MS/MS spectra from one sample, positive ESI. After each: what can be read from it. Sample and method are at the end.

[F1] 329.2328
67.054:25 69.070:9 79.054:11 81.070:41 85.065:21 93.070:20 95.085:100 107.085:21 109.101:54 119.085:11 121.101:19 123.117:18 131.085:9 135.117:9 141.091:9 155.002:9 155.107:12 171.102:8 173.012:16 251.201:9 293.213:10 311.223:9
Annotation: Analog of FA 18:2;O; mass difference +31.9898, +O2. Ion C18H33O5+, neutral C18H32O5. The scaffold is a hypothesis. Retention time: 7.9 min.
Fragment ions: 171.102 = C9H15O3+ | 155.107 = C9H15O2+ | 141.091 = C8H13O2+ | 135.117 = C10H15+ | 131.085 = C10H11+ | 123.117 = C9H15+ | 121.101 = C9H13+ | 119.085 = C9H11+ | 109.101 = C8H13+ | 107.085 = C8H11+ | 95.085 = C7H11+ | 93.070 = C7H9+ | 85.065 = C5H9O+ | 81.070 = C6H9+ | 79.054 = C6H7+ | 69.070 = C5H9+ | 67.054 = C5H7+

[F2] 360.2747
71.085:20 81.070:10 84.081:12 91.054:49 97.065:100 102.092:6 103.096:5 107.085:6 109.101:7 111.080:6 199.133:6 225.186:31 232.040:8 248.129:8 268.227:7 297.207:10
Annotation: Formula only (level 4): ion C19H38NO5+; adduct uncertain. Retention time: 7.9 min.
Fragment ions: 297.207 = C17H29O4+ (loss of C2H9NO) | 268.227 = C16H30NO2+ (loss of C3H8O3) | 225.186 = C14H25O2+ | 199.133 = C11H19O3+ | 111.080 = C7H11O+ | 109.101 = C8H13+ | 107.085 = C8H11+ | 102.092 = C5H12NO+ | 97.065 = C6H9O+ | 91.054 = C7H7+ | 84.081 = C5H10N+ | 81.070 = C6H9+ | 71.085 = C5H11+

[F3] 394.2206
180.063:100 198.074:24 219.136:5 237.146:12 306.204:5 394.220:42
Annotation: C19H33NNaO6+; most likely C19H33NO6 as [M+Na]+. No structure assigned. Retention time: 8.0 min.
Fragment ions: 394.220 = C19H33NNaO6+ precursor | 306.204 = C16H29NNaO3+ (loss of C3H4O3) | 237.146 = C12H22NaO3+ | 219.136 = C12H20NaO2+ | 198.074 = C7H13NNaO4+ | 180.063 = C7H11NNaO3+

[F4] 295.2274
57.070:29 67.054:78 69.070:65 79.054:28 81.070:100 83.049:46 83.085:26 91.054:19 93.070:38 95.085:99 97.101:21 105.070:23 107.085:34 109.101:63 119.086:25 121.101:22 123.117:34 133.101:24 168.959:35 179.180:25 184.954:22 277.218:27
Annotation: Composition C18H31O3+; not identified further. Retention time: 8.0 min.
Fragment ions: 179.180 = C13H23+ | 133.101 = C10H13+ | 123.117 = C9H15+ | 121.101 = C9H13+ | 119.086 = C9H11+ | 109.101 = C8H13+ | 107.085 = C8H11+ | 105.070 = C8H9+ | 97.101 = C7H13+ | 95.085 = C7H11+ | 93.070 = C7H9+ | 91.054 = C7H7+ | 83.085 = C6H11+ | 83.049 = C5H7O+ | 81.070 = C6H9+ | 79.054 = C6H7+ | 69.070 = C5H9+ | 67.054 = C5H7+ | 57.070 = C4H9+

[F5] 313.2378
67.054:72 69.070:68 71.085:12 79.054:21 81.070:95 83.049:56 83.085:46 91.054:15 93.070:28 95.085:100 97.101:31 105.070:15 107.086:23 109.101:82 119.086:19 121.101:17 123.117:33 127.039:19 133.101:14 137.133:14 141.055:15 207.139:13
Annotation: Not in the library, but it fragments like FA 18:2 offset by +31.9898 = +O2. Formula C18H32O4, [M+H]+. Suggests two more oxygens. The scaffold is a hypothesis. Retention time: 8.0 min.
Fragment ions: 141.055 = C7H9O3+ | 137.133 = C10H17+ | 133.101 = C10H13+ | 127.039 = C6H7O3+ | 123.117 = C9H15+ | 121.101 = C9H13+ | 119.086 = C9H11+ | 109.101 = C8H13+ | 107.086 = C8H11+ | 105.070 = C8H9+ | 97.101 = C7H13+ | 95.085 = C7H11+ | 93.070 = C7H9+ | 91.054 = C7H7+ | 83.085 = C6H11+ | 83.049 = C5H7O+ | 81.070 = C6H9+ | 79.054 = C6H7+ | 71.085 = C5H11+ | 69.070 = C5H9+ | 67.054 = C5H7+

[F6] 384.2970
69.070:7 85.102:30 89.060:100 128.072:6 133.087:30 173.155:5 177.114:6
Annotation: C18H42NO7+; most likely C18H38O7 as [M+NH4]+. No structure assigned. Retention time: 8.0 min.
Possible structures for C18H38O7 [M+NH4]+ (probability): CCCCCCOCCOCCOCCOCCOCCOCCO 0.16 | CCC(C)CCOCCOCCOCCOCCOCCOCCO 0.10 | CC(C)CCCOCCOCCOCCOCCOCCOCCO (in silico) 0.04 | none of these 0.70
Fragment ions: 133.087 = C6H13O3+ | 89.060 = C4H9O2+ | 85.102 = C6H13+ | 69.070 = C5H9+

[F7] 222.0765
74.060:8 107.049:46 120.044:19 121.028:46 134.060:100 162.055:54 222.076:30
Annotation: C11H12NO4+; most likely C11H11NO4 as [M+H]+. No structure assigned. Retention time: 8.0 min.
Possible structures for C11H11NO4 [M+H]+ (probability): methyl-2-(2'-hydroxyphenyl)-2-oxazoline-, COC(=O)C1COC(c2ccccc2O)=N1 0.21 | COC(=O)C1COC(c2ccc(O)cc2)=N1 0.11 | none of these 0.68
Fragment ions: 222.076 = C11H12NO4+ precursor | 162.055 = C9H8NO2+ (loss of C2H4O2) | 134.060 = C8H8NO+ (loss of C3H4O3) | 121.028 = C7H5O2+ | 120.044 = C7H6NO+ | 107.049 = C7H7O+ | 74.060 = C3H8NO+

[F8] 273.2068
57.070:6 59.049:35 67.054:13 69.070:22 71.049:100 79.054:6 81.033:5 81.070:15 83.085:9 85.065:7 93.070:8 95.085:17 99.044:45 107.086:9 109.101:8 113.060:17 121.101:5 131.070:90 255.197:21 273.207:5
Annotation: C15H29O4+; most likely C15H28O4 as [M+H]+. No structure assigned. Retention time: 8.1 min.
Fragment ions: 273.207 = C15H29O4+ precursor | 131.070 = C6H11O3+ | 121.101 = C9H13+ | 113.060 = C6H9O2+ | 109.101 = C8H13+ | 107.086 = C8H11+ | 99.044 = C5H7O2+ | 95.085 = C7H11+ | 93.070 = C7H9+ | 85.065 = C5H9O+ | 83.085 = C6H11+ | 81.070 = C6H9+ | 81.033 = C5H5O+ | 79.054 = C6H7+ | 71.049 = C4H7O+ | 69.070 = C5H9+ | 67.054 = C5H7+ | 59.049 = C3H7O+ | 57.070 = C4H9+

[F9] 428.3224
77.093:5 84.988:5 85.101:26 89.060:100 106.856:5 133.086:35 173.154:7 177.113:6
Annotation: C20H46NO8+; most likely C20H42O8 as [M+NH4]+. No structure assigned. Retention time: 8.1 min.
Possible structures for C20H42O8 [M+NH4]+ (probability): CCCCCCOCCOCCOCCOCCOCCOCCOCCO 0.47 | CCC(C)CCOCCOCCOCCOCCOCCOCCOCCO 0.12 | none of these 0.41
Fragment ions: 173.154 = C10H21O2+ | 133.086 = C6H13O3+ | 89.060 = C4H9O2+ | 85.101 = C6H13+

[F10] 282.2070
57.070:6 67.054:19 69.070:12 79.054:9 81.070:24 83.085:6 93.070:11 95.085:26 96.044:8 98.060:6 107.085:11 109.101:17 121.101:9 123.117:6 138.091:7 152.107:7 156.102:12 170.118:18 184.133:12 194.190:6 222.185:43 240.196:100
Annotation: C16H28NO3+; most likely C16H27NO3 as [M+H]+. No structure assigned. Retention time: 8.1 min.
Fragment ions: 240.196 = C14H26NO2+ (loss of C2H2O) | 222.185 = C14H24NO+ (loss of C2H4O2) | 194.190 = C13H24N+ (loss of C3H4O3) | 184.133 = C10H18NO2+ (loss of C6H10O) | 170.118 = C9H16NO2+ | 156.102 = C8H14NO2+ | 152.107 = C9H14NO+ | 138.091 = C8H12NO+ | 123.117 = C9H15+ | 121.101 = C9H13+ | 109.101 = C8H13+ | 107.085 = C8H11+ | 98.060 = C5H8NO+ | 96.044 = C5H6NO+ | 95.085 = C7H11+ | 93.070 = C7H9+ | 83.085 = C6H11+ | 81.070 = C6H9+ | 79.054 = C6H7+ | 69.070 = C5H9+ | 67.054 = C5H7+ | 57.070 = C4H9+

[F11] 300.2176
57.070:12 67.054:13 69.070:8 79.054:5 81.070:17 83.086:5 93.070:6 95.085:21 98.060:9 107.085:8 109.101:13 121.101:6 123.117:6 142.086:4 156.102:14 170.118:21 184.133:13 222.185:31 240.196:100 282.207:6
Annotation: C16H30NO4+; most likely C16H29NO4 as [M+H]+. No structure assigned. Retention time: 8.1 min.
Fragment ions: 282.207 = C16H28NO3+ (loss of H2O) | 240.196 = C14H26NO2+ (loss of C2H4O2) | 222.185 = C14H24NO+ (loss of C2H6O3) | 184.133 = C10H18NO2+ | 170.118 = C9H16NO2+ | 156.102 = C8H14NO2+ | 142.086 = C7H12NO2+ | 123.117 = C9H15+ | 121.101 = C9H13+ | 109.101 = C8H13+ | 107.085 = C8H11+ | 98.060 = C5H8NO+ | 95.085 = C7H11+ | 93.070 = C7H9+ | 83.086 = C6H11+ | 81.070 = C6H9+ | 79.054 = C6H7+ | 69.070 = C5H9+ | 67.054 = C5H7+ | 57.070 = C4H9+

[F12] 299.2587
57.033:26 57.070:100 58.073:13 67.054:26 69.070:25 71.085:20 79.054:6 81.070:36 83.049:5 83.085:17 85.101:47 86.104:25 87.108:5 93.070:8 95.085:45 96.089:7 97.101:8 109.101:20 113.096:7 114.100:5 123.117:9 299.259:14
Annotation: Composition C18H35O3+; not identified further. Retention time: 8.1 min.
Fragment ions: 299.259 = C18H35O3+ precursor | 123.117 = C9H15+ | 113.096 = C7H13O+ | 109.101 = C8H13+ | 97.101 = C7H13+ | 95.085 = C7H11+ | 93.070 = C7H9+ | 85.101 = C6H13+ | 83.085 = C6H11+ | 83.049 = C5H7O+ | 81.070 = C6H9+ | 79.054 = C6H7+ | 71.085 = C5H11+ | 69.070 = C5H9+ | 67.054 = C5H7+ | 57.070 = C4H9+ | 57.033 = C3H5O+

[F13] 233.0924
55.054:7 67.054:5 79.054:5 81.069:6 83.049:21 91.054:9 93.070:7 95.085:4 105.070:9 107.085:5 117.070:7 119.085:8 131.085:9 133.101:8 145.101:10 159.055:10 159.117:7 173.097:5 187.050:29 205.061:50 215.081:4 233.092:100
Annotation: Composition C12H13N2O3+; not identified further. Retention time: 8.1 min.
Fragment ions: 233.092 = C12H13N2O3+ precursor | 215.081 = C12H11N2O2+ (loss of H2O) | 205.061 = C10H9N2O3+ (loss of C2H4) | 187.050 = C10H7N2O2+ (loss of C2H6O) | 159.055 = C9H7N2O+ (loss of C3H6O2) | 145.101 = C11H13+ (loss of CN2O3) | 133.101 = C10H13+ (loss of C2N2O3) | 131.085 = C10H11+ | 119.085 = C9H11+ | 117.070 = C9H9+ | 107.085 = C8H11+ | 105.070 = C8H9+ | 93.070 = C7H9+ | 91.054 = C7H7+ | 83.049 = C5H7O+ | 81.069 = C6H9+ | 79.054 = C6H7+ | 67.054 = C5H7+ | 55.054 = C4H7+

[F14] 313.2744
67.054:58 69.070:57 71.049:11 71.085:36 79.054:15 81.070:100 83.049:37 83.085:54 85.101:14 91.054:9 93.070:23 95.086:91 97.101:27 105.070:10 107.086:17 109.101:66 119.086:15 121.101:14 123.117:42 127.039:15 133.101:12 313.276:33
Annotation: Composition C19H37O3+; not identified further. Retention time: 8.2 min.
Fragment ions: 313.276 = C19H37O3+ precursor | 133.101 = C10H13+ | 123.117 = C9H15+ | 121.101 = C9H13+ | 119.086 = C9H11+ | 109.101 = C8H13+ | 107.086 = C8H11+ | 105.070 = C8H9+ | 97.101 = C7H13+ | 95.086 = C7H11+ | 93.070 = C7H9+ | 91.054 = C7H7+ | 85.101 = C6H13+ | 83.085 = C6H11+ | 83.049 = C5H7O+ | 81.070 = C6H9+ | 79.054 = C6H7+ | 71.085 = C5H11+ | 71.049 = C4H7O+ | 69.070 = C5H9+ | 67.054 = C5H7+

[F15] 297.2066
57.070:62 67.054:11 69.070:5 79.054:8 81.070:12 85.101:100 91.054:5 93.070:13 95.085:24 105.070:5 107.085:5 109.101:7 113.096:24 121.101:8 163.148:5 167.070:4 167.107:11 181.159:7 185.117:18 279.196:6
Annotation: Composition C17H29O4+; not identified further. Retention time: 8.2 min.
Fragment ions: 279.196 = C17H27O3+ (loss of H2O) | 185.117 = C10H17O3+ | 181.159 = C12H21O+ | 167.107 = C10H15O2+ | 167.070 = C9H11O3+ | 163.148 = C12H19+ | 121.101 = C9H13+ | 113.096 = C7H13O+ | 109.101 = C8H13+ | 107.085 = C8H11+ | 105.070 = C8H9+ | 95.085 = C7H11+ | 93.070 = C7H9+ | 91.054 = C7H7+ | 85.101 = C6H13+ | 81.070 = C6H9+ | 79.054 = C6H7+ | 69.070 = C5H9+ | 67.054 = C5H7+ | 57.070 = C4H9+

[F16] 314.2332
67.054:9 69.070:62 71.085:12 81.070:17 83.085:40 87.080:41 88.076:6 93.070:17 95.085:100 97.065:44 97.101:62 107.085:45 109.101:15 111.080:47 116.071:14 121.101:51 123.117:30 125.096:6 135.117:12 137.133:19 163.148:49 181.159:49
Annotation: Composition C17H32NO4+; not identified further. Retention time: 8.2 min.
Fragment ions: 181.159 = C12H21O+ | 163.148 = C12H19+ | 137.133 = C10H17+ | 135.117 = C10H15+ | 125.096 = C8H13O+ | 123.117 = C9H15+ | 121.101 = C9H13+ | 116.071 = C5H10NO2+ | 111.080 = C7H11O+ | 109.101 = C8H13+ | 107.085 = C8H11+ | 97.101 = C7H13+ | 97.065 = C6H9O+ | 95.085 = C7H11+ | 93.070 = C7H9+ | 88.076 = C4H10NO+ | 87.080 = C5H11O+ | 83.085 = C6H11+ | 81.070 = C6H9+ | 71.085 = C5H11+ | 69.070 = C5H9+ | 67.054 = C5H7+

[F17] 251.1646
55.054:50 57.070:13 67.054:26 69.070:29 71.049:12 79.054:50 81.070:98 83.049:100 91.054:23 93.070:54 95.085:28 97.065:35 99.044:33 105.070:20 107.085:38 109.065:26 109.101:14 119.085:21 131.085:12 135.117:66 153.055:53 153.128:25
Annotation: Level 3: related to the [M+H-H2O]+ ion of Dihydrojasmonic Acid, CCCCCC1C(=O)CCC1CC(=O)O, with +C3H4O (+56.0262 Da). Ion formula C15H23O3+. The formula is firmer than the structure. Retention time: 8.2 min.
Fragment ions: 153.128 = C10H17O+ (loss of C5H6O2) | 135.117 = C10H15+ | 131.085 = C10H11+ | 119.085 = C9H11+ | 109.101 = C8H13+ | 109.065 = C7H9O+ | 107.085 = C8H11+ | 105.070 = C8H9+ | 97.065 = C6H9O+ | 95.085 = C7H11+ | 93.070 = C7H9+ | 91.054 = C7H7+ | 83.049 = C5H7O+ | 81.070 = C6H9+ | 79.054 = C6H7+ | 71.049 = C4H7O+ | 69.070 = C5H9+ | 67.054 = C5H7+ | 57.070 = C4H9+ | 55.054 = C4H7+

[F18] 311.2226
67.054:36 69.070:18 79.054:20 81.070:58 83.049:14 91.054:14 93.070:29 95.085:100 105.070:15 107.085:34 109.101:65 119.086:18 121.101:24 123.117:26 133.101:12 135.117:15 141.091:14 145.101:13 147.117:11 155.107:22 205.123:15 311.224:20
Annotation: Composition C18H31O4+; not identified further. Likely class: Fatty Acyls. Retention time: 8.2 min.
Fragment ions: 311.224 = C18H31O4+ precursor | 155.107 = C9H15O2+ | 147.117 = C11H15+ | 145.101 = C11H13+ | 141.091 = C8H13O2+ | 135.117 = C10H15+ | 133.101 = C10H13+ | 123.117 = C9H15+ | 121.101 = C9H13+ | 119.086 = C9H11+ | 109.101 = C8H13+ | 107.085 = C8H11+ | 105.070 = C8H9+ | 95.085 = C7H11+ | 93.070 = C7H9+ | 91.054 = C7H7+ | 83.049 = C5H7O+ | 81.070 = C6H9+ | 79.054 = C6H7+ | 69.070 = C5H9+ | 67.054 = C5H7+

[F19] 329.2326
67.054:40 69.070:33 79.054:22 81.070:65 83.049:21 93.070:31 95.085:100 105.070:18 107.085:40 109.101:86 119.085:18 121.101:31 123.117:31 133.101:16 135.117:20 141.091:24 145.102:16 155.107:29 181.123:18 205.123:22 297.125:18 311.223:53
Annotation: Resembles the [M+H]+ spectrum of FA 18:2;O (m/z 297.2424); the precursor differs by +O2. Ion C18H33O5+, neutral C18H32O5. The link is tentative. Retention time: 8.2 min.
Fragment ions: 181.123 = C11H17O2+ | 155.107 = C9H15O2+ | 145.102 = C11H13+ | 141.091 = C8H13O2+ | 135.117 = C10H15+ | 133.101 = C10H13+ | 123.117 = C9H15+ | 121.101 = C9H13+ | 119.085 = C9H11+ | 109.101 = C8H13+ | 107.085 = C8H11+ | 105.070 = C8H9+ | 95.085 = C7H11+ | 93.070 = C7H9+ | 83.049 = C5H7O+ | 81.070 = C6H9+ | 79.054 = C6H7+ | 69.070 = C5H9+ | 67.054 = C5H7+

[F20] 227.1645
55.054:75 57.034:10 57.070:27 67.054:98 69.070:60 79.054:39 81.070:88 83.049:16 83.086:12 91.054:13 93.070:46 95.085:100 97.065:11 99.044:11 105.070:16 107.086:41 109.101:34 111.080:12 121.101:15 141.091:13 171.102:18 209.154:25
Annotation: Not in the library, but it fragments like FA 18:3;O offset by -68.0626 = -C5H8. Likely C13H22O3, observed as [M+H]+. Treat the relationship as a lead only. Retention time: 8.3 min.
Fragment ions: 209.154 = C13H21O2+ (loss of H2O) | 121.101 = C9H13+ | 111.080 = C7H11O+ | 109.101 = C8H13+ | 107.086 = C8H11+ | 105.070 = C8H9+ | 97.065 = C6H9O+ | 95.085 = C7H11+ | 93.070 = C7H9+ | 91.054 = C7H7+ | 83.086 = C6H11+ | 83.049 = C5H7O+ | 81.070 = C6H9+ | 79.054 = C6H7+ | 69.070 = C5H9+ | 67.054 = C5H7+ | 57.070 = C4H9+ | 57.034 = C3H5O+ | 55.054 = C4H7+

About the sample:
Source: Streptomyces coelicolor
Acquired on: Orbitrap ID-X
Method: Orbitrap ID-X LC-MS/MS
Extract: ethyl acetate
Dataset: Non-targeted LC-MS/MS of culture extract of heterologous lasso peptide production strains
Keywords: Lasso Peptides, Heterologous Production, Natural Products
